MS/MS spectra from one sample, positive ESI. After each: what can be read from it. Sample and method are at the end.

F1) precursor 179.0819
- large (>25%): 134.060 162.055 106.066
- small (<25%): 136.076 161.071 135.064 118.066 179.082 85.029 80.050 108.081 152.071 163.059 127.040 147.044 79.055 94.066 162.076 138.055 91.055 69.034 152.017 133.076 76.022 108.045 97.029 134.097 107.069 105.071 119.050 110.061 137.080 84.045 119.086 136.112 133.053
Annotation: Ion formula C9H11N2O2+; adduct and structure open. Confidence 1.00. Retention time: 322 s.
Annotated peaks: m/z 179.082 C9H11N2O2+ precursor | m/z 162.055 C9H8NO2+ loss of NH3 | m/z 161.071 C9H9N2O+ loss of H2O | m/z 152.071 C8H10NO2+ loss of HCN | m/z 138.055 C7H8NO2+ loss of C2H3N | m/z 136.076 C8H10NO+ loss of HNCO | m/z 134.060 C8H8NO+ loss of CH3NO | m/z 118.066 C8H8N+ loss of CH3NO2 | m/z 108.081 C7H10N+ loss of C2HNO2 | m/z 106.066 C7H8N+ loss of C2H3NO2 | m/z 94.066 C6H8N+ loss of C3H3NO2 | m/z 91.055 C7H7+ loss of C2H4N2O2 | m/z 85.029 C4H5O2+ loss of C5H6N2 | m/z 80.050 C5H6N+ loss of C4H5NO2 | m/z 79.055 C6H7+

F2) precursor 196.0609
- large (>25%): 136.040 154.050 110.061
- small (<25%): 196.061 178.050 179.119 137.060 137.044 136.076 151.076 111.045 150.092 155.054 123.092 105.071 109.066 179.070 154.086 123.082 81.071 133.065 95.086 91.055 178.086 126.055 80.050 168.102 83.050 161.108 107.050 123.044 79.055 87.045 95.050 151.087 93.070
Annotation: Likely formula C9H9NO4 ([M+H]+, ion C9H10NO4+). Confidence 1.00. Retention time: 331 s.
Annotated peaks: m/z 196.061 C9H10NO4+ precursor | m/z 178.050 C9H8NO3+ loss of H2O | m/z 154.050 C7H8NO3+ loss of C2H2O | m/z 137.060 C8H9O2+ loss of CHNO2 | m/z 136.040 C7H6NO2+ loss of C2H4O2 | m/z 126.055 C6H8NO2+ loss of C3H2O2 | m/z 123.044 C7H7O2+ loss of C2H3NO2 | m/z 111.045 C6H7O2+ loss of C3H3NO2 | m/z 110.061 C6H8NO+ loss of C3H2O3 | m/z 109.066 C7H9O+ loss of C2HNO3 | m/z 107.050 C7H7O+ loss of C2H3NO3 | m/z 105.071 C8H9+ loss of CHNO4 | m/z 91.055 C7H7+ | m/z 87.045 C4H7O2+ | m/z 83.050 C5H7O+ | m/z 81.071 C6H9+ | m/z 80.050 C5H6N+ | m/z 79.055 C6H7+
Chance of each structure for C9H9NO4 [M+H]+: 3-Acetamido-4-hydroxybenzoic acid, CC(=O)Nc1cc(C(=O)O)ccc1O, p=0.16 | 4-acetamido-3-hydroxybenzoic acid, CC(=O)Nc1ccc(C(=O)O)cc1O, p=0.04 | something else, p=0.80

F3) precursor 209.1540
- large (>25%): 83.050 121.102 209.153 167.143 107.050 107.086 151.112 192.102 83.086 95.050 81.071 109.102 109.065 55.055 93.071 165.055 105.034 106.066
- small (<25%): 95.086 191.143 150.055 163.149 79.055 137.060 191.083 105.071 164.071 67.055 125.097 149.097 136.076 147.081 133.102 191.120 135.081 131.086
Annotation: Unassigned. Retention time: 324 s.

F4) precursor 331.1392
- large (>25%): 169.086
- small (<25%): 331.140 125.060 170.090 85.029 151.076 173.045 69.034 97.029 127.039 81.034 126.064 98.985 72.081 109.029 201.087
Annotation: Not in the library, but it fragments like 2-(3-hydroxy-5-methoxyphenoxy)-6-(hydroxymethyl)oxane-3,4,5-triol (COc1cc(O)cc(OC2OC(CO)C(O)C(O)C2O)c1) offset by +28.0313 = +C2H4. 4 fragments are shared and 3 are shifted. Likely C15H22O8, observed as [M+H]+. The formula is firmer than the structure. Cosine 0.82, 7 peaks. Retention time: 325 s.
Annotated peaks: m/z 331.140 C15H23O8+ precursor | m/z 169.086 C9H13O3+ | m/z 151.076 C9H11O2+ | m/z 127.039 C6H7O3+ | m/z 109.029 C6H5O2+ | m/z 85.029 C4H5O2+ | m/z 81.034 C5H5O+

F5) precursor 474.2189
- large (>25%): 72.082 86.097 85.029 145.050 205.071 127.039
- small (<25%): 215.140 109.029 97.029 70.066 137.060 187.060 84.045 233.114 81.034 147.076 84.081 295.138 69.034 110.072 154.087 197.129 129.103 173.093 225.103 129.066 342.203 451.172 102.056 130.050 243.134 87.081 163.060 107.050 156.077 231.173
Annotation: Ion formula C18H36NO13+; adduct and structure open. Confidence 0.99. Retention time: 328 s.
Annotated peaks: m/z 205.071 C8H13O6+ | m/z 163.060 C6H11O5+ | m/z 154.087 C8H12NO2+ | m/z 145.050 C6H9O4+ | m/z 137.060 C8H9O2+ | m/z 127.039 C6H7O3+ | m/z 109.029 C6H5O2+ | m/z 107.050 C7H7O+ | m/z 97.029 C5H5O2+ | m/z 87.081 C5H11O+ | m/z 85.029 C4H5O2+ | m/z 81.034 C5H5O+ | m/z 69.034 C4H5O+

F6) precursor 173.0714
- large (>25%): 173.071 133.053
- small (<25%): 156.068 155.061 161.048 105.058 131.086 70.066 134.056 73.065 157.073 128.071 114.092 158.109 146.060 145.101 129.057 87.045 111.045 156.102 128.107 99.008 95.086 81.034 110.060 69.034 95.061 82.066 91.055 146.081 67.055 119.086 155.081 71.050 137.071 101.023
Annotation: Likely formula C10H8N2O ([M+H]+, ion C10H9N2O+). Confidence 0.95. Retention time: 331 s.
Annotated peaks: m/z 173.071 C10H9N2O+ precursor | m/z 156.068 C10H8N2+• | m/z 155.061 C10H7N2+ loss of H2O | m/z 146.060 C9H8NO+ loss of HCN | m/z 133.053 C8H7NO+• | m/z 105.058 C7H7N+• | m/z 91.055 C7H7+ loss of C3H2N2O | m/z 81.034 C5H5O+ loss of C5H4N2 | m/z 69.034 C4H5O+
Chance of each structure for C10H8N2O [M+H]+: 4-quinolylaldoxime, ON=Cc1ccnc2ccccc12, p=0.10 | something else, p=0.90

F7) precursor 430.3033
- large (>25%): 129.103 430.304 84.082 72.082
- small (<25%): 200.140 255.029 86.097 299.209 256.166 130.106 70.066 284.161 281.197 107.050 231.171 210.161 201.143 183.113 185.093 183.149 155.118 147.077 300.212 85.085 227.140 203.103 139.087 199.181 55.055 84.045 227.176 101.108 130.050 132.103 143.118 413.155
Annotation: Likely formula C20H39N5O5 ([M+H]+, ion C20H40N5O5+). Confidence 0.98. Retention time: 322 s.
Annotated peaks: m/z 430.304 C20H40N5O5+ precursor | m/z 299.209 C14H27N4O3+ | m/z 256.166 C12H22N3O3+ | m/z 200.140 C9H18N3O2+ | m/z 129.103 C6H13N2O+ | m/z 86.097 C5H12N+ | m/z 84.082 C5H10N+ | m/z 72.082 C4H10N+ | m/z 70.066 C4H8N+

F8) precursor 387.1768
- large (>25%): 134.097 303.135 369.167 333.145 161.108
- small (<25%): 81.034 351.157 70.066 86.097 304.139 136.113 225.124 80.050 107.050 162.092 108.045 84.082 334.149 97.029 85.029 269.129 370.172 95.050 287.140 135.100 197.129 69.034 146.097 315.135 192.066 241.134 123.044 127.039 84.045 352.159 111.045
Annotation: Ion formula probably C17H27N2O8+. Confidence 0.61. Retention time: 322 s.
Annotated peaks: m/z 369.167 C17H25N2O7+ loss of H2O | m/z 351.157 C17H23N2O6+ loss of 2 H2O | m/z 303.135 C16H19N2O4+ loss of CH8O4 | m/z 287.140 C16H19N2O3+ | m/z 241.134 C15H17N2O+ | m/z 225.124 C11H17N2O3+ | m/z 197.129 C10H17N2O2+ | m/z 192.066 C10H10NO3+ | m/z 162.092 C10H12NO+ | m/z 161.108 C10H13N2+ | m/z 146.097 C10H12N+ | m/z 136.113 C9H14N+ | m/z 134.097 C9H12N+ | m/z 127.039 C6H7O3+ | m/z 123.044 C7H7O2+ | m/z 111.045 C6H7O2+ | m/z 108.045 C6H6NO+ | m/z 107.050 C7H7O+ | m/z 97.029 C5H5O2+ | m/z 95.050 C6H7O+ | m/z 86.097 C5H12N+ | m/z 85.029 C4H5O2+ | m/z 84.082 C5H10N+ | m/z 84.045 C4H6NO+ | m/z 81.034 C5H5O+ | m/z 80.050 C5H6N+ | m/z 70.066 C4H8N+ | m/z 69.034 C4H5O+

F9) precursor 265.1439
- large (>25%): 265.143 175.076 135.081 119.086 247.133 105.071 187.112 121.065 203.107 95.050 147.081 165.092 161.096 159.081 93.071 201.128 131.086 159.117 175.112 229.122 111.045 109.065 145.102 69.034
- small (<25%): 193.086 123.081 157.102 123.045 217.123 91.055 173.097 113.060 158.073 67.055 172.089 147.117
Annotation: Ion formula C15H21O4+; adduct and structure open. Confidence 1.00. Retention time: 326 s.
Annotated peaks: m/z 265.143 C15H21O4+ precursor | m/z 217.123 C14H17O2+ loss of CH4O2 | m/z 203.107 C13H15O2+ loss of C2H6O2 | m/z 201.128 C14H17O+ loss of CH2O2 + H2O | m/z 193.086 C11H13O3+ loss of C4H8O | m/z 187.112 C13H15O+ loss of C2H6O3 | m/z 175.112 C12H15O+ loss of C3H6O3 | m/z 175.076 C11H11O2+ loss of C4H10O2 | m/z 173.097 C12H13O+ loss of C3H8O3 | m/z 172.089 C12H12O+• | m/z 165.092 C10H13O2+ | m/z 161.096 C11H13O+ | m/z 159.117 C12H15+ | m/z 159.081 C11H11O+ | m/z 158.073 C11H10O+• | m/z 157.102 C12H13+ | m/z 147.117 C11H15+ | m/z 147.081 C10H11O+ | m/z 145.102 C11H13+ | m/z 135.081 C9H11O+ | m/z 131.086 C10H11+ | m/z 123.081 C8H11O+ | m/z 123.045 C7H7O2+ | m/z 121.065 C8H9O+ | m/z 119.086 C9H11+ | m/z 113.060 C6H9O2+ | m/z 111.045 C6H7O2+ | m/z 109.065 C7H9O+ | m/z 105.071 C8H9+ | m/z 95.050 C6H7O+ | m/z 93.071 C7H9+ | m/z 91.055 C7H7+ | m/z 69.034 C4H5O+ | m/z 67.055 C5H7+

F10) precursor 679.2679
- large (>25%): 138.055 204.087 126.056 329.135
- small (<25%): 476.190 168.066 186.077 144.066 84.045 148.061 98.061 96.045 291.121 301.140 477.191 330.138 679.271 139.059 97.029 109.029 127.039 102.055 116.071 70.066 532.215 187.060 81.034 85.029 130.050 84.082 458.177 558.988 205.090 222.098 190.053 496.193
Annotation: C27H42N4O16, [M+H]+: (NAG)(anNAM)-Ae or an isomer (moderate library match). CC(=O)NC1C(OC2C3COC(O3)C(NC(C)=O)C2OC(C)C(=O)NC(C)C(=O)NC(CCC(=O)O)C(=O)O)OC(CO)C(O)C1O. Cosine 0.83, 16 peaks. Retention time: 329 s.
Annotated peaks: m/z 679.271 C27H43N4O16+ precursor | m/z 291.121 C11H19N2O7+ | m/z 204.087 C8H14NO5+ | m/z 186.077 C8H12NO4+ | m/z 168.066 C8H10NO3+ | m/z 148.061 C5H10NO4+ | m/z 144.066 C6H10NO3+ | m/z 138.055 C7H8NO2+ | m/z 130.050 C5H8NO3+ | m/z 126.056 C6H8NO2+ | m/z 116.071 C5H10NO2+ | m/z 102.055 C4H8NO2+ | m/z 98.061 C5H8NO+ | m/z 96.045 C5H6NO+ | m/z 84.045 C4H6NO+

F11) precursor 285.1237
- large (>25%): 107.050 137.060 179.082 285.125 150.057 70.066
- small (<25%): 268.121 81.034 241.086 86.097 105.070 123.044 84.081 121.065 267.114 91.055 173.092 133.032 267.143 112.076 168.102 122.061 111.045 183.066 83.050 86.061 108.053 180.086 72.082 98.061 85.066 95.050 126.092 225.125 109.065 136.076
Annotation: Ion formula C16H17N2O3+; adduct and structure open. Confidence 0.99. Retention time: 330 s.
Annotated peaks: m/z 285.125 C16H17N2O3+ precursor | m/z 268.121 C16H16N2O2+• | m/z 267.114 C16H15N2O2+ loss of H2O | m/z 179.082 C9H11N2O2+ | m/z 137.060 C8H9O2+ | m/z 136.076 C8H10NO+ | m/z 126.092 C7H12NO+ | m/z 123.044 C7H7O2+ | m/z 122.061 C7H8NO+ | m/z 121.065 C8H9O+ | m/z 112.076 C6H10NO+ | m/z 111.045 C6H7O2+ | m/z 109.065 C7H9O+ | m/z 107.050 C7H7O+ | m/z 105.070 C8H9+ | m/z 98.061 C5H8NO+ | m/z 95.050 C6H7O+ | m/z 91.055 C7H7+ | m/z 86.061 C4H8NO+ | m/z 85.066 C5H9O+ | m/z 84.081 C5H10N+ | m/z 83.050 C5H7O+ | m/z 81.034 C5H5O+ | m/z 72.082 C4H10N+ | m/z 70.066 C4H8N+

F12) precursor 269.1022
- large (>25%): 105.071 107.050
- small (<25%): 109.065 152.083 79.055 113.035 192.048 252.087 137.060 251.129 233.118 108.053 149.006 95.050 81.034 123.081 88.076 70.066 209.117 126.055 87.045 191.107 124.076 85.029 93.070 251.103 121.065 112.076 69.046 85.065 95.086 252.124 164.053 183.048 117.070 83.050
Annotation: Ion formula C13H17O6+; adduct and structure open. Confidence 0.96. Retention time: 329 s.
Annotated peaks: m/z 191.107 C12H15O2+ loss of CH2O4 | m/z 152.083 C9H12O2+• | m/z 137.060 C8H9O2+ | m/z 123.081 C8H11O+ | m/z 109.065 C7H9O+ | m/z 107.050 C7H7O+ | m/z 105.071 C8H9+ | m/z 95.050 C6H7O+ | m/z 87.045 C4H7O2+ | m/z 85.029 C4H5O2+ | m/z 81.034 C5H5O+ | m/z 79.055 C6H7+

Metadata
Source: Cyrtopodium glutiniferum
Mass spectrometer: Q Exactive Plus
Preparation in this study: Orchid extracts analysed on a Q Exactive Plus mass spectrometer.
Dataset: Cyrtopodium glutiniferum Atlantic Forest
